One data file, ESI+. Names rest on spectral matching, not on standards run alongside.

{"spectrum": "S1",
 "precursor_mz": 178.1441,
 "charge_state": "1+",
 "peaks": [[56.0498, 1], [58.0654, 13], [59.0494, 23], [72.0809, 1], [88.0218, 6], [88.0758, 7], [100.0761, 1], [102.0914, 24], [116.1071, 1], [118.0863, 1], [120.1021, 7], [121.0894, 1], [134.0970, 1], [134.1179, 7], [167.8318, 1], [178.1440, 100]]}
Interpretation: Ion formula C8H20NO3+; adduct and structure open. Confidence 1.00. Elutes at 4.9 min. Energy setting: 57.
Peaks: 58.0654 C3H8N+; 59.0494 C3H7O+; 88.0758 C4H10NO+ loss of C4H10O2; 102.0914 C5H12NO+ loss of C3H8O2; 116.1071 C6H14NO+ loss of C2H6O2; 120.1021 C5H14NO2+ loss of C3H6O; 134.1179 C6H16NO2+ loss of C2H4O; 178.1440 C8H20NO3+ precursor

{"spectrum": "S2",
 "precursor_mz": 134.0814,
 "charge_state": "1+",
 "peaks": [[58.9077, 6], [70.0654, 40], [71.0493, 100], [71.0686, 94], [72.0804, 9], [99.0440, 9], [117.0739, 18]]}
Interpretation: Likely formula C5H11NO3 ([M+H]+, ion C5H12NO3+). Confidence 1.00. Elutes at 9.6 min. Energy setting: 57.
Peaks: 70.0654 C4H8N+ loss of CH2O2 + H2O; 71.0493 C4H7O+ loss of CH5NO2; 72.0804 C4H10N+ loss of CH2O3; 99.0440 C5H7O2+ loss of H2O + NH3
Chance of each structure for C5H11NO3 [M+H]+: NC(CCCO)C(=O)O, p=0.30; 5-amino-2-hydroxypentanoic acid, NCCCC(O)C(=O)O, p=0.18; 3-amino-2-hydroxy-3-methylbutanoic acid, CC(C)(N)C(O)C(=O)O, p=0.03; not listed, p=0.49

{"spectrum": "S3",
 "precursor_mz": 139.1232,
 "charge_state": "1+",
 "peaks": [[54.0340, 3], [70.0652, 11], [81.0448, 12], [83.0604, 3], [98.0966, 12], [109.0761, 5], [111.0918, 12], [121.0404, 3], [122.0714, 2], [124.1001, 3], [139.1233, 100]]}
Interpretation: Ion formula C8H15N2+; adduct and structure open. Confidence 0.99. Elutes at 7.8 min. Energy setting: 57.
Peaks: 54.0340 C3H4N+ loss of C5H11N; 70.0652 C4H8N+ loss of C4H7N; 81.0448 C4H5N2+ loss of C4H10; 83.0604 C4H7N2+ loss of C4H8; 98.0966 C6H12N+ loss of C2H3N; 109.0761 C6H9N2+ loss of C2H6; 111.0918 C6H11N2+ loss of C2H4; 139.1233 C8H15N2+ precursor

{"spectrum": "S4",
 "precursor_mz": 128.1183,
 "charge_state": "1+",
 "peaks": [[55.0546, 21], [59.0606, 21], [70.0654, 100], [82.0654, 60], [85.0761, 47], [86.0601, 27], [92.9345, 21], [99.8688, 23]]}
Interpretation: Ion formula C6H14N3+; adduct and structure open. Confidence 1.00. Elutes at 7.3 min. Energy setting: 57.
Peaks: 55.0546 C4H7+ loss of C2H7N3; 59.0606 C2H7N2+ loss of C4H7N; 70.0654 C4H8N+ loss of C2H6N2; 82.0654 C5H8N+ loss of CH6N2; 85.0761 C4H9N2+ loss of C2H5N

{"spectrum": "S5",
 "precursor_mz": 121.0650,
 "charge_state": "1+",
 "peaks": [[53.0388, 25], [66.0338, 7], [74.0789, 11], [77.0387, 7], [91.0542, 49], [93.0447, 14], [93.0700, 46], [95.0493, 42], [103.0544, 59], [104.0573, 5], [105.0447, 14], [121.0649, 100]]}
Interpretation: Ion formula C8H9O+; adduct and structure open. Confidence 1.00. Elutes at 5.5 min. Energy setting: 57.
Peaks: 53.0388 C4H5+ loss of C4H4O; 77.0387 C6H5+ loss of C2H4O; 91.0542 C7H7+ loss of CH2O; 93.0700 C7H9+ loss of CO; 95.0493 C6H7O+ loss of C2H2; 103.0544 C8H7+ loss of H2O; 121.0649 C8H9O+ precursor

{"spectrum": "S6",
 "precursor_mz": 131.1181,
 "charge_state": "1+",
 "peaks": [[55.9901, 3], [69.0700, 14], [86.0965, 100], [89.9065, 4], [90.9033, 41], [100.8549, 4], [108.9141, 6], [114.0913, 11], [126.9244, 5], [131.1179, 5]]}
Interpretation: Likely formula C6H14N2O ([M+H]+, ion C6H15N2O+). Confidence 0.98. Elutes at 6.6 min. Energy setting: 57.
Peaks: 69.0700 C5H9+ loss of CH6N2O; 86.0965 C5H12N+ loss of CH3NO; 114.0913 C6H12NO+ loss of NH3; 131.1179 C6H15N2O+ precursor
Chance of each structure for C6H14N2O [M+H]+: isoleucinamide, CCC(C)C(N)C(N)=O, p=0.07; N-(5-aminopentyl)formamide, NCCCCCNC=O, p=0.04; CC(C)CC(N)C(N)=O, p=0.04; not listed, p=0.85

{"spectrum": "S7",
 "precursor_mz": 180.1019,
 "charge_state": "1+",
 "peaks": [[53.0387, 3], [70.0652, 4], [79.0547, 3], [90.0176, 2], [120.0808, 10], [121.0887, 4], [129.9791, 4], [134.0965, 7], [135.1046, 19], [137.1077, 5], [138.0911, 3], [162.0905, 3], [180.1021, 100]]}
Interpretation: Ion formula C10H14NO2+; adduct and structure open. Confidence 1.00. Elutes at 6.5 min. Energy setting: 57.
Peaks: 53.0387 C4H5+; 70.0652 C4H8N+; 79.0547 C6H7+; 120.0808 C8H10N+ loss of C2H4O2; 121.0887 C8H11N+•; 134.0965 C9H12N+ loss of CH2O2; 135.1046 C9H13N+•; 138.0911 C8H12NO+ loss of C2H2O; 180.1021 C10H14NO2+ precursor
Chance of each structure for C10H14NO2 [M]+: 2-(2,4,6-trimethylpyridin-1-ium-1-yl)acetic acid, Cc1cc(C)[n+](CC(=O)O)c(C)c1, p=0.30; not listed, p=0.70

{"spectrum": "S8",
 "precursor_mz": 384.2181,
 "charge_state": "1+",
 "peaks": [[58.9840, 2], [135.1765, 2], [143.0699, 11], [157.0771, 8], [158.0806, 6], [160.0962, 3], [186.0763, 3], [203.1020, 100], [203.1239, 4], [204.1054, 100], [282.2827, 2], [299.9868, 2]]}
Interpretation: No annotation. Elutes at 8.8 min. Energy setting: 57.

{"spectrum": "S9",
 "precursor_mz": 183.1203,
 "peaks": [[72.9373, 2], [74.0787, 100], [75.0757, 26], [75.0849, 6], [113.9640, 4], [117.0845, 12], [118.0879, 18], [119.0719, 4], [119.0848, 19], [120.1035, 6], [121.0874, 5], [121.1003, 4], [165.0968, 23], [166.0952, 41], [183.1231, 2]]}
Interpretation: Not annotated. Elutes at 8.8 min. Energy setting: 57.

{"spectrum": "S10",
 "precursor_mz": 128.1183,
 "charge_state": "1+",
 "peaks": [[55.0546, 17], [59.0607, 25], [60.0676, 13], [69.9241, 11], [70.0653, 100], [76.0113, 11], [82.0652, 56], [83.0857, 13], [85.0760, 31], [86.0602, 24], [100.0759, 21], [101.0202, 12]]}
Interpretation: Ion formula C6H14N3+; adduct and structure open. Confidence 1.00. Elutes at 6.4 min. Energy setting: 57.
Peaks: 55.0546 C4H7+ loss of C2H7N3; 59.0607 C2H7N2+ loss of C4H7N; 70.0653 C4H8N+ loss of C2H6N2; 82.0652 C5H8N+ loss of CH6N2; 85.0760 C4H9N2+ loss of C2H5N

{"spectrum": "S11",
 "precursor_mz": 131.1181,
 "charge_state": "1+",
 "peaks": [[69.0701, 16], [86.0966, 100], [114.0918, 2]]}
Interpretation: Likely formula C6H14N2O ([M+H]+, ion C6H15N2O+). Confidence 0.99. Elutes at 7.1 min. Energy setting: 57.
Peaks: 69.0701 C5H9+ loss of CH6N2O; 86.0966 C5H12N+ loss of CH3NO
Chance of each structure for C6H14N2O [M+H]+: isoleucinamide, CCC(C)C(N)C(N)=O, p=0.25; CC(C)CC(N)C(N)=O, p=0.11; not listed, p=0.64

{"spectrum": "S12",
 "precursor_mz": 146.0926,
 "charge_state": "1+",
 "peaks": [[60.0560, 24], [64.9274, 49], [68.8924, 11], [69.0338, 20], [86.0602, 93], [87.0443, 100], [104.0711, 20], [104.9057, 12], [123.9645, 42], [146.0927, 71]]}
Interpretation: Likely formula C5H11N3O2 ([M+H]+, ion C5H12N3O2+). Confidence 0.99. Elutes at 7.5 min. Energy setting: 57.
Peaks: 69.0338 C4H5O+ loss of CH7N3O; 86.0602 C4H8NO+ loss of CH4N2O; 87.0443 C4H7O2+ loss of CH5N3; 104.0711 C4H10NO2+ loss of CH2N2; 146.0927 C5H12N3O2+ precursor
Chance of each structure for C5H11N3O2 [M+H]+: 4-guanidinobutanoic acid, NC(N)=NCCCC(=O)O, p=0.30; 4-(hydrazinylmethylideneamino)butanoic acid, NN=CNCCCC(=O)O, p=0.15; not listed, p=0.55

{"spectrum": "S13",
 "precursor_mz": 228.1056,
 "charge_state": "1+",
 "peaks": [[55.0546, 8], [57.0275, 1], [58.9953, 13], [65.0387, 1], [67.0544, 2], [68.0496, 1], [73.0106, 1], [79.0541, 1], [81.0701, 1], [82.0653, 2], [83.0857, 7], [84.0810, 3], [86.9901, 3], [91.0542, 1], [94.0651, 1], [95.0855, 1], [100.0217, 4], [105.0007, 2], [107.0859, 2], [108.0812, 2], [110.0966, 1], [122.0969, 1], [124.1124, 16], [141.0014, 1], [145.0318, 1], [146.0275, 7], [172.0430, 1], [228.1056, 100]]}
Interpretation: Likely formula C11H17NO2S ([M+H]+, ion C11H18NO2S+). Confidence 0.91. Elutes at 5.5 min. Energy setting: 57.
Peaks: 55.0546 C4H7+; 58.9953 C2H3S+; 65.0387 C5H5+; 67.0544 C5H7+; 68.0496 C4H6N+; 73.0106 C3H5S+; 79.0541 C6H7+; 81.0701 C6H9+; 82.0653 C5H8N+; 83.0857 C6H11+; 84.0810 C5H10N+; 86.9901 C3H3OS+; 91.0542 C7H7+; 94.0651 C6H8N+; 95.0855 C7H11+; 100.0217 C4H6NS+; 105.0007 C3H5O2S+; 107.0859 C8H11+; 108.0812 C7H10N+; 110.0966 C7H12N+; 122.0969 C8H12N+; 124.1124 C8H14N+; 141.0014 C6H5O2S+ loss of C5H13N; 145.0318 C6H9O2S+ loss of C5H9N; 146.0275 C5H8NO2S+ loss of C6H10; 172.0430 C7H10NO2S+ loss of C4H8; 228.1056 C11H18NO2S+ precursor

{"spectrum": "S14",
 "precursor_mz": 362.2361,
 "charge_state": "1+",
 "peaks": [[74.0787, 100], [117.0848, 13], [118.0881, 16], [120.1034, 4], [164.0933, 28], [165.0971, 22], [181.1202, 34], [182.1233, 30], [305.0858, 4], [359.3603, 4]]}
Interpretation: Not annotated. Elutes at 8.8 min. Energy setting: 57.

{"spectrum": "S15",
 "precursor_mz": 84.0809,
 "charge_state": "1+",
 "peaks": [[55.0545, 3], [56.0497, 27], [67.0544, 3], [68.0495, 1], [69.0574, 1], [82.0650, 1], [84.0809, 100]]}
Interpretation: Ion formula C5H10N+; adduct and structure open. Confidence 1.00. Elutes at 9.5 min. Energy setting: 57.
Peaks: 55.0545 C4H7+ loss of CH3N; 56.0497 C3H6N+ loss of C2H4; 67.0544 C5H7+ loss of NH3; 84.0809 C5H10N+ precursor

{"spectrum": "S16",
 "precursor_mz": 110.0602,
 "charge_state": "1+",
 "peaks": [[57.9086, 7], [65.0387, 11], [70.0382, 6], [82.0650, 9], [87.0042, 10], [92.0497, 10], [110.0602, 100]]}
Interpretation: Ion formula C6H8NO+; adduct and structure open. Confidence 1.00. Elutes at 1.6 min. Energy setting: 57.
Peaks: 65.0387 C5H5+ loss of CH3NO; 82.0650 C5H8N+ loss of CO; 92.0497 C6H6N+ loss of H2O; 110.0602 C6H8NO+ precursor
Chance of each structure for C6H7NO [M+H]+: 2-aminophenol, Nc1ccccc1O, p=0.11; not listed, p=0.89

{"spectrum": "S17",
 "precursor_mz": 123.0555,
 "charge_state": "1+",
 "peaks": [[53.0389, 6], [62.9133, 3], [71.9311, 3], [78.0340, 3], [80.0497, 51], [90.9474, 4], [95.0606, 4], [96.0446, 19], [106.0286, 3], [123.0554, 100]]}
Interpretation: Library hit: Nicotinamide; C6H6N2O; [M+H]+; NC(=O)c1cccnc1. Isomers are not excluded. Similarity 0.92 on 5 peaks. Elutes at 1.7 min. Energy setting: 57.
Peaks: 53.0389 C4H5+ loss of C2H2N2O; 78.0340 C5H4N+ loss of CH3NO; 80.0497 C5H6N+ loss of HNCO; 96.0446 C5H6NO+ loss of HCN; 106.0286 C6H4NO+ loss of NH3; 123.0554 C6H7N2O+ precursor

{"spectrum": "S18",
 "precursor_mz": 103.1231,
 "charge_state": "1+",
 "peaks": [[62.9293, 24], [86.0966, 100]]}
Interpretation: Likely formula C5H14N2 ([M+H]+, ion C5H15N2+). Confidence 0.97. Elutes at 9.0 min. Energy setting: 57.
Peaks: 86.0966 C5H12N+ loss of NH3
Chance of each structure for C5H14N2 [M+H]+: Cadaverine, NCCCCCN, p=0.06; Dimethylaminopropylamine, CN(C)CCCN, p=0.06; N-Isopropylethylenediamine, CC(C)NCCN, p=0.04; not listed, p=0.84

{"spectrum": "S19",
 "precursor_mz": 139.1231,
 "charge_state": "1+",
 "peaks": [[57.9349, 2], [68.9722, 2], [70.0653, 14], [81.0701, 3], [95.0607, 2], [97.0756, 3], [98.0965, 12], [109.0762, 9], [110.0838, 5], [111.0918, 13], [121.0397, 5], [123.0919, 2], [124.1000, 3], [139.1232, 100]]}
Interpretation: Ion formula C8H15N2+; adduct and structure open. Confidence 1.00. Elutes at 7.3 min. Energy setting: 57.
Peaks: 70.0653 C4H8N+ loss of C4H7N; 81.0701 C6H9+ loss of C2H6N2; 95.0607 C5H7N2+ loss of C3H8; 97.0756 C5H9N2+ loss of C3H6; 98.0965 C6H12N+ loss of C2H3N; 109.0762 C6H9N2+ loss of C2H6; 111.0918 C6H11N2+ loss of C2H4; 123.0919 C7H11N2+ loss of CH4; 139.1232 C8H15N2+ precursor

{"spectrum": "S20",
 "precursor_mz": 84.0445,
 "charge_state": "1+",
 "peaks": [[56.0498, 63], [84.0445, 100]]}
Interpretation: Ion formula C4H6NO+; adduct and structure open. May be an in-source fragment. Confidence 0.98. Elutes at 8.7 min. Energy setting: 57.
Peaks: 56.0498 C3H6N+ loss of CO; 84.0445 C4H6NO+ precursor

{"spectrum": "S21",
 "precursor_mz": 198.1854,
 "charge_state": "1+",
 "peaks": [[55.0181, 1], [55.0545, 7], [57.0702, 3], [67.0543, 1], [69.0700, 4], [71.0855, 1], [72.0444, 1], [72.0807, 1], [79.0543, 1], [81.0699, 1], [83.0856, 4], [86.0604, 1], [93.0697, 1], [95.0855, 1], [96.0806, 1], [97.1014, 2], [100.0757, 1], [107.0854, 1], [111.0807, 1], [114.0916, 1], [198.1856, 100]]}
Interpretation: Neutral formula C12H23NO ([M+H]+); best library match Azacyclotridecan-2-one, SMILES O=C1CCCCCCCCCCCN1. Alternative with the same formula: N-Octyl-2-pyrrolidone (CCCCCCCCN1CCCC1=O). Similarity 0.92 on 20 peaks. Elutes at 1.1 min. Energy setting: 57.
Peaks: 55.0181 C3H3O+; 55.0545 C4H7+; 57.0702 C4H9+; 67.0543 C5H7+; 69.0700 C5H9+; 71.0855 C5H11+; 72.0444 C3H6NO+; 72.0807 C4H10N+; 79.0543 C6H7+; 81.0699 C6H9+; 83.0856 C6H11+; 86.0604 C4H8NO+; 93.0697 C7H9+; 95.0855 C7H11+; 96.0806 C6H10N+; 97.1014 C7H13+; 100.0757 C5H10NO+ loss of C7H14; 107.0854 C8H11+ loss of C4H13NO; 111.0807 C7H11O+ loss of C5H13N; 114.0916 C6H12NO+ loss of C6H12; 198.1856 C12H24NO+ precursor

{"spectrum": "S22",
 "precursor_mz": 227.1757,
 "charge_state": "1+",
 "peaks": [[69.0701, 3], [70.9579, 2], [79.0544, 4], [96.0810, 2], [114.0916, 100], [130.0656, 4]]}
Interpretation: Ion formula C12H23N2O2+; adduct and structure open. Confidence 0.99. Elutes at 1.3 min. Energy setting: 57.
Peaks: 114.0916 C6H12NO+

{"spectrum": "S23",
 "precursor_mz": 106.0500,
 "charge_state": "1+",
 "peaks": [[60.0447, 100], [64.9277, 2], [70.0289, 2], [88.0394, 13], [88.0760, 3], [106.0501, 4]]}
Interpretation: Ion formula C3H8NO3+; adduct and structure open. Confidence 1.00. Elutes at 8.6 min. Energy setting: 57.
Peaks: 60.0447 C2H6NO+ loss of CH2O2; 88.0394 C3H6NO2+ loss of H2O; 106.0501 C3H8NO3+ precursor

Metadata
Source given for the study: Eggerthella lenta
Instrument: Thermo Q Exactive HF hybrid Orbitrap
Sample metadata: time: 56; chromatography: HILIC; ACQUITY UPLC BEH Amide (150 x 2.1mm,1.7um); arg group: HR; sample: HR_2243_TP4i_1; time point: TP4
Title: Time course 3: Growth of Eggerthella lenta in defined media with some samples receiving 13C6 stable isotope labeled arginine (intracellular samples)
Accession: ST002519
